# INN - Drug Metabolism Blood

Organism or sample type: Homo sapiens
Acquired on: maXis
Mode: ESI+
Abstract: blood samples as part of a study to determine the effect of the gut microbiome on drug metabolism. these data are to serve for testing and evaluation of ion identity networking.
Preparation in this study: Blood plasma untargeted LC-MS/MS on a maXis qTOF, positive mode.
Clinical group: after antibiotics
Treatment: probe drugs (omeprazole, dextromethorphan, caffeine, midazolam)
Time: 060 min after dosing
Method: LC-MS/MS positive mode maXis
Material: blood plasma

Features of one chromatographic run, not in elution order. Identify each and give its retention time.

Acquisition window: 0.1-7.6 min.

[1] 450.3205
76.0401:3.01 85.0649:2.70 107.8911:2.15 145.1100:3.07
149.1317:2.89 158.0849:7.87 161.1315:3.50[C12H17+] 169.0999:2.40
175.1474:5.72[C13H19+] 190.1648:4.43 206.1604:2.83 211.1496:4.67[C16H19+]
215.1855:3.20 229.1960:4.43[C17H25+] 238.1442:2.58[C13H20NO3+] 239.1827:3.13
240.1027:2.34 245.1900:2.52 252.1569:3.13[C14H22NO3+] 304.1832:2.21
321.2596:9.09[C24H33+] 322.2632:2.83 339.2682:16.35[C24H35O+] 414.3009:100.00[C26H40NO3+ (loss of 2 H2O)]
415.3019:22.31 416.3146:4.49 432.3100:19.18[C26H42NO4+ (loss of H2O)] 433.3135:8.29
Tentative: Glycoursodeoxycholic acid (C26H43NO5, [M+H]+), C(CC(=O)NCC(=O)O)C(C)C1CCC2C3C(O)CC4CC(O)CCC4(C)C3CCC12C, or a close isomer. The spectrum does not separate it from glycodeoxycholic acid (CC(CCC(=O)NCC(=O)O)C1CCC2C3CCC4CC(O)CCC4(C)C3CC(O)C12C). Observed at 3.7 min.

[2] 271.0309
92.0487:3.90[C6H6N+] 108.0442:14.40[C6H6NO+] 156.0111:100.00[C6H6NO2S+] 157.0142:8.34
271.0308:36.74[precursor]
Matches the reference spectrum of sulfamethizole. Formula C9H10N4O2S2, ion [M+H]+, structure Cc1nnc(NS(=O)(=O)c2ccc(N)cc2)s1. A positional isomer or stereoisomer could give the same spectrum. Class: Benzenoids > Benzene and substituted derivatives. Observed at 2.5 min.

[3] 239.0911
105.0531:2.25 119.0486:1.80 120.0934:3.33 165.0542:6.30[C9H9O3+ (loss of C3H6O2)]
178.0645:2.34 179.0692:50.15[C10H11O3+ (loss of C2H4O2)] 180.0773:8.91 193.0471:3.69
193.0854:88.23[C11H13O3+ (loss of CH2O2)] 194.0896:14.40 195.0881:1.98 211.0639:2.07
217.0576:2.52 221.0822:16.83[C12H13O4+ (loss of H2O)] 222.0854:4.77 237.0772:3.96
239.0919:100.00[precursor]
Likely formula C12H14O5 ([M+H]+, ion C12H15O5+). Confidence 0.97. Observed at 2.7 min.
Chance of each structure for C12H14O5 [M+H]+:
- 3-carboxy-4-methyl-5-propylene-2-furanpropanoic acid, CC=Cc1oc(CCC(=O)O)c(C(=O)O)c1C 0.35
- 3,4-dimethyl-5-carboxyethyl-2-furanacrylic acid, Cc1c(C=CC(=O)O)oc(CCC(=O)O)c1C 0.14
- CC1=CC(=O)C(CC(=O)O)(CC(=O)O)C(C)=C1 0.04
- CC1=CC=C(C)C(CC(=O)O)(CC(=O)O)C1=O 0.03
- not listed 0.44

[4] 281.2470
81.0703:29.79[C6H9+] 83.0863:64.06[C6H11+] 95.0855:38.31[C7H11+] 97.0642:27.25[C6H9O+]
97.1027:62.99[C7H13+] 109.1008:29.57[C8H13+] 111.1169:45.95[C8H15+] 119.0860:26.81[C9H11+]
123.1169:17.44[C9H15+] 133.1000:66.41[C10H13+] 135.1165:64.06[C10H15+] 139.1488:31.91[C10H19+]
147.1169:21.91[C11H15+] 149.1331:18.73[C11H17+] 151.1125:18.93[C10H15O+] 163.1501:21.07[C12H19+]
165.1248:24.05 179.1432:25.54[C12H19O+] 179.1767:17.02 181.1589:18.73[C12H21O+]
193.1594:20.42[C13H21O+ (loss of C5H12O)] 203.1817:15.11[C15H23+ (loss of C3H10O2)] 207.1742:15.53[C14H23O+ (loss of C4H10O)] 221.2336:16.81
245.2243:48.73[C18H29+ (loss of 2 H2O)] 263.2388:100.00[C18H31O+ (loss of H2O)] 264.2356:42.97 281.2468:18.09[precursor]
Ion formula C18H33O2+; adduct and structure open. Likely class: Fatty Acyls. Confidence 1.00. Observed at 5.2 min.

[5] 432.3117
76.0388:19.17[C2H6NO2+] 133.1024:15.23[C10H13+] 149.1336:8.36[C11H17+] 159.1190:9.83
172.0999:7.86 187.1454:9.09 189.1694:6.88 199.1445:10.07
201.1650:12.29[C15H21+] 211.1455:8.36 215.1737:7.62 238.1415:17.69[C13H20NO3+]
257.2213:7.12 262.8920:7.12 264.1652:7.12 277.0129:9.58
297.2143:7.62 305.9669:7.62 321.2584:11.30[C24H33+] 322.2597:7.86
339.2635:49.63 340.2664:9.58 407.0863:9.83 412.8594:7.37
414.2433:8.36 414.3041:100.00[C26H40NO3+ (loss of H2O)] 415.3139:18.43 432.3083:18.92[precursor]
Ion formula C26H42NO4+; adduct and structure open. Confidence 0.98. Observed at 3.7 min.

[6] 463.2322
77.0330:3.34 85.0278:2.89 113.0227:5.27[C5H5O3+] 141.0180:24.23[C6H5O4+]
149.0594:3.99 159.0281:13.24[C6H7O5+] 191.1063:43.90[C12H15O2+] 192.1100:7.65
205.1206:42.68[C13H17O2+] 206.1233:7.52 217.1216:21.40[C14H17O2+] 218.1260:3.66
219.1339:3.47 231.1335:3.60 245.1451:4.75 285.1761:5.01
287.2003:100.00[C19H27O2+] 288.2017:22.42 289.2094:3.66 293.1909:7.90[C21H25O+]
342.0581:2.96 367.1411:9.64[C18H23O8+ (loss of C7H12)] 402.8033:4.63 409.1938:3.73
427.2120:3.66 428.2043:2.96 445.2254:5.72[C25H33O7+ (loss of H2O)] 463.2319:34.89[precursor]
Ion formula C25H35O8+; adduct and structure open. Confidence 0.97. Observed at 3.8 min.

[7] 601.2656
211.1219:2.17 271.1424:2.09 285.1209:6.32 299.1387:100.00[C17H19N2O3+]
300.1420:24.66 301.1502:9.72[C12H21N4O5+] 303.1326:26.73 304.1351:3.83
476.2147:2.37 599.2789:2.06 601.2701:4.66[precursor]
Ion formula C33H37N4O7+; adduct and structure open. Likely class: Tetrapyrroles and derivatives. Confidence 0.95. Observed at 3.6 min.

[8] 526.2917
93.0719:7.92 95.0861:9.79[C7H11+] 121.1022:17.71[C9H13+] 129.0697:9.79[C10H9+]
147.1183:8.12[C11H15+] 157.0992:13.33 173.0175:11.25 175.1134:8.33[C12H15O+]
209.1343:8.12[C16H17+] 228.9474:10.00 311.2411:10.21 346.8788:8.54
354.2693:11.04 355.2865:9.58[C21H39O4+] 383.2508:8.75 385.1933:9.38
385.2715:100.00 386.2768:21.88 387.2771:10.83 464.2160:8.75[C24H35NO6P+ (loss of C3H10O)]
466.8882:8.54 481.2404:22.08[C25H38O7P+ (loss of C2H7N)] 482.2170:8.54 508.2867:35.42[C27H43NO6P+ (loss of H2O)]
509.2857:9.79 510.2968:13.75 524.2745:47.71 526.2982:81.88[precursor]
[M+H]+ of LPE 22:6, C27H44NO7P (rule-based lipid annotation). Observed at 4.2 min.

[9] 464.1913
137.0288:2.22 137.0599:7.60[C8H9O2+] 151.0965:2.22 160.0524:2.49
161.0809:2.09 171.0428:2.83 188.0431:3.50 203.0711:40.19[C12H11O3+]
204.0788:5.25 213.0051:2.56 241.0714:2.49 258.2860:2.56
274.1240:2.15 284.8205:2.02 287.1305:4.31 288.1591:100.00[C17H22NO3+]
289.1615:18.37 290.1714:2.83 301.0854:2.02 310.0506:3.23
312.1419:2.29 316.9193:2.49 438.9668:2.22 464.1925:58.54[precursor]
Likely formula C23H29NO9 ([M+H]+, ion C23H30NO9+). Confidence 0.93. Observed at 3.0 min.
Chance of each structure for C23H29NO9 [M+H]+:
- COc1cc(C=CC=CC(=O)N2CCCCC2)ccc1OC1OC(C(=O)O)C(O)C(O)C1O (in silico) 0.20
- not listed 0.80

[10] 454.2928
149.1342:4.69[C11H17+] 155.0102:13.51[C3H8O5P+] 213.0008:6.57 216.0618:11.25[C5H15NO6P+]
229.2066:6.57 237.9995:7.69 239.2375:5.63[C16H31O+] 282.2728:7.88
310.8609:4.88 313.2188:6.38 313.2740:100.00[C19H37O3+] 314.2751:16.88
342.1650:7.69[C13H29NO7P+] 345.2084:6.76 364.8976:5.63 386.8382:4.32
393.1948:6.38 393.2294:12.76 393.3181:4.13 435.2760:4.32
436.2327:4.88 436.2798:9.94[C21H43NO6P+ (loss of H2O)] 437.2878:4.69 439.2775:4.69
442.9088:4.32 448.1168:5.44 452.2864:4.13 454.2911:29.08
Fragments are those of a lysophosphatidylethanolamine. Mass fits LPE 16:0, C21H44NO7P, as [M+H]+. The spectrum gives chain length, not branching or attachment site. Observed at 4.3 min.

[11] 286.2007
85.0293:15.62[C4H5O2+] 122.9317:1.59 125.0941:4.36 131.0366:1.70
144.1017:3.28[C7H14NO2+] 147.1185:1.36[C11H15+] 167.8886:1.93 184.1696:1.53[C11H22NO+]
225.1781:1.64 227.1276:19.36[C12H19O4+ (loss of C3H9N)] 228.1270:3.63 228.9863:1.19
232.1414:2.55 233.1176:1.25 266.8835:1.53 286.2001:100.00[precursor]
acylcarnitine; CAR 8:1; C15H27NO4; [M+H]+. Double-bond position and branching are not determined. Observed at 2.9 min.

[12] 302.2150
83.0861:12.02[C6H11+] 85.0669:10.87 85.1034:4.78 95.0867:12.02[C7H11+]
123.1161:5.27[C9H15+] 124.0825:6.26 133.0976:5.44 137.0090:5.44
139.1147:7.91 149.1357:4.45 161.1266:6.43 165.1641:100.00[C12H21+]
166.1684:9.89 179.1599:4.94 181.1630:5.27 189.1635:22.90[C14H21+]
207.0859:4.94 207.1722:46.78[C14H23O+ (loss of C2H9NOS)] 208.1755:9.56 225.0977:5.93
225.1860:23.56[C14H25O2+ (loss of C2H7NS)] 228.9907:5.11 231.0036:7.09 243.1927:6.09
255.1306:5.44 284.9169:4.28 285.1875:38.38[C16H29O2S+ (loss of NH3)] 286.1925:9.39
Ion formula C16H32NO2S+; adduct and structure open. Confidence 0.97. Observed at 3.7 min.

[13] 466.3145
145.1007:8.80 158.0779:6.09 183.1196:7.95 185.1324:9.99[C14H17+]
198.1154:10.83 201.1268:6.94 209.1318:9.99[C16H17+] 210.1314:13.54[C8H20NO5+]
213.1622:7.28[C16H21+] 217.1750:6.60 227.1756:11.00 231.0440:7.28
233.1973:7.10 245.1865:6.26 266.9307:7.10 309.1331:6.43
316.1917:6.43 319.2397:13.37[C24H31+] 320.2498:6.43 337.2536:37.89[C24H33O+]
338.2572:13.71 382.1039:6.43 412.2836:100.00[C26H38NO3+ (loss of 3 H2O)] 413.2858:45.02
414.2888:8.12 430.2928:87.99[C26H40NO4+ (loss of 2 H2O)] 431.3035:19.12 448.3066:8.63[C26H42NO5+ (loss of H2O)]
Level 3: C26H43NO6 | [M+H]+ | glycocholic acid or isomer | C(=O)(O)CNC(=O)CCC(C)C1CCC2C3C(O)CC4CC(O)CCC4(C)C3CC(O)C12C. Observed at 3.4 min.

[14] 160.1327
114.1271:100.00[C7H16N+ (loss of CH2O2)] 114.9915:6.45 115.1328:8.29 146.9597:4.61
160.1322:14.73[precursor]
Ion formula C8H18NO2+; adduct and structure open. Likely class: Carboxylic acids and derivatives. Confidence 1.00. Observed at 2.3 min.

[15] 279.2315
81.0701:18.24[C6H9+] 82.0739:15.50 83.0837:11.10[C6H11+] 85.0617:7.45
95.0542:5.62 95.0854:61.38[C7H11+] 109.1008:43.63[C8H13+] 123.1187:34.20[C9H15+]
125.0946:5.32[C8H13O+] 135.1178:7.45[C10H15+] 137.1301:15.50 138.1011:9.88
139.9699:7.45 149.1315:5.77[C11H17+] 151.1492:13.07[C11H19+] 164.9241:5.62
165.1303:8.66 167.1082:6.23[C10H15O2+] 174.1371:5.17 175.1543:5.47
191.1409:7.14[C13H19O+ (loss of C5H12O)] 195.1390:10.94[C12H19O2+ (loss of C6H12)] 206.1673:8.06 209.1480:15.81
218.1992:6.69 261.2226:5.17[C18H29O+ (loss of H2O)] 263.2417:8.06 279.2321:100.00[precursor]
Ion formula C18H31O2+; adduct and structure open. Confidence 0.99. Observed at 5.0 min.

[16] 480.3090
109.0675:6.03 123.1194:6.49 129.1299:4.95 155.0060:4.48
189.0026:5.10 216.0598:4.64 248.2394:4.48[C17H30N+] 277.2042:4.64
306.9248:5.26 308.2946:6.34[C20H38NO+] 309.3256:4.79 313.2060:7.57
339.2886:100.00[C21H39O3+] 340.2958:29.83 342.9284:8.19 357.1998:4.79[C15H34O7P+]
401.0645:5.10 419.2567:6.80[C21H40O6P+ (loss of C2H7NO)] 419.3554:4.79 443.1808:4.79
446.0996:4.95 458.8174:4.64 462.2927:12.21[C23H45NO6P+ (loss of H2O)] 463.3121:5.87
478.3206:4.64 478.3584:4.64 478.3979:5.10 480.3124:29.98[precursor]
Fragments are those of a lysophosphatidylethanolamine. Mass fits LPE 18:1, C23H46NO7P, as [M+H]+. Observed at 4.4 min.

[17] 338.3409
81.0706:2.87[C6H9+] 83.0860:5.97[C6H11+] 95.0858:3.59[C7H11+] 97.1015:4.56[C7H13+]
100.0763:2.85[C5H10NO+] 109.1019:4.04[C8H13+] 111.1172:4.95[C8H15+] 114.0915:3.44[C6H12NO+]
121.1010:2.99[C9H13+] 123.1172:2.33[C9H15+] 125.1326:1.79[C9H17+] 128.1078:3.12[C7H14NO+]
135.1159:4.13[C10H15+] 139.1104:2.20[C9H15O+] 142.1220:2.50[C8H16NO+] 149.1322:3.92[C11H17+]
163.1475:3.21[C12H19+] 167.1422:1.94 184.1698:2.33[C11H22NO+] 198.1860:2.64[C12H24NO+]
212.2000:1.90[C13H26NO+] 240.2342:1.87[C15H30NO+ (loss of C7H14)] 254.2475:2.17[C16H32NO+ (loss of C6H12)] 303.3038:10.56[C22H39+ (loss of H2O + NH3)]
304.3089:2.72 321.3149:22.61[C22H41O+ (loss of NH3)] 322.3180:4.85 338.3411:100.00[precursor]
C22H43NO, seen as [M+H]+: FA 22:1 amide. Class: fatty acid amide. Observed at 5.9 min.
